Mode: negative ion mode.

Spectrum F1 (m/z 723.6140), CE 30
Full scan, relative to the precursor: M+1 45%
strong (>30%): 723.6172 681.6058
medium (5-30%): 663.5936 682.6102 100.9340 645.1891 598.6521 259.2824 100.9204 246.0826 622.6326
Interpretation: No confident match or formula. RT = 1050 s

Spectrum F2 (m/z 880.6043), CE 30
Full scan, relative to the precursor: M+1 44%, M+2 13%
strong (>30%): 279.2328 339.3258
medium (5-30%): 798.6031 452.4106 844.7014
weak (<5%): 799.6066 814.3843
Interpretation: Unassigned. RT = 1050 s

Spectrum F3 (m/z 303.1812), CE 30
strong (>30%): 59.0138 [C2H3O2-] 87.0089 [C3H3O3-]
medium (5-30%): 295.2956
Interpretation: The ion is C15H27O6-. Confidence 0.92. RT = 1050 s

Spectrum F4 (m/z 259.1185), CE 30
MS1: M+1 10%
strong (>30%): 259.1194 [C12H19O6- (precursor)] 87.0086 [C3H3O3-] 59.0139 [C2H3O2-]
medium (5-30%): 111.0815 [C7H11O-] 143.0721 [C7H11O3-] 84.8641
Interpretation: The ion is C12H19O6-. Confidence 0.96. RT = 1051 s.
Structure candidates for C12H20O6 [M-H]-, most likely first: C=C(CC)CCC1OC(C(=O)O)C(O)C(O)C1O, p=9% | 8-[(2S,4S)-2,4-dihydroxy-3-oxooxolan-2-yl]octanoic acid, O=C(O)CCCCCCCC1(O)OCC(O)C1=O, p=9% | other, p=82%

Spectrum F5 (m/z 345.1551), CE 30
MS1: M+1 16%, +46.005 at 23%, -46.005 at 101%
strong (>30%): 59.0139 [C2H3O2-] 345.1543 [C16H25O8- (precursor)]
medium (5-30%): 113.0599 [C6H9O2-] 144.8530 54.9788 57.0346 [C3H5O-] 87.0089 [C3H3O3-] 108.0228
Interpretation: The ion is C16H25O8-. Confidence 0.97. RT = 1051 s

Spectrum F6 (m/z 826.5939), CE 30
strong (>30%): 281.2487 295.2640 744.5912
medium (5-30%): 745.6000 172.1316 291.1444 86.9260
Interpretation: No confident match or formula. RT = 1051 s

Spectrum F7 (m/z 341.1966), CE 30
strong (>30%): 87.0087 [C3H3O3-] 59.0137 [C2H3O2-] 56.9992 [C2HO2-]
Interpretation: The ion is C18H29O6-. Confidence 0.96. RT = 1052 s

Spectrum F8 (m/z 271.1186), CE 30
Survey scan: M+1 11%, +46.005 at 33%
strong (>30%): 271.1194 [C13H19O6- (precursor)] 87.0090 [C3H3O3-] 59.0138 [C2H3O2-]
medium (5-30%): 227.1289 [C12H19O4- (loss of CO2)]
Interpretation: The ion is C13H19O6-. Confidence 0.99. RT = 1052 s

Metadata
Species: Caenorhabditis elegans
Acquired on: Thermo Orbitrap ID-X Tribrid
Method: negative mode lipidomics, C18
Genotype: osm-8(dr170) ptr-23(dr180) double mutant
Medium: NGM plates with OP50, 51 mM NaCl
Time: day 1 adult
Material: whole worms (day 1 adults)
Run details: sample source: C.Elegans tissue
Title: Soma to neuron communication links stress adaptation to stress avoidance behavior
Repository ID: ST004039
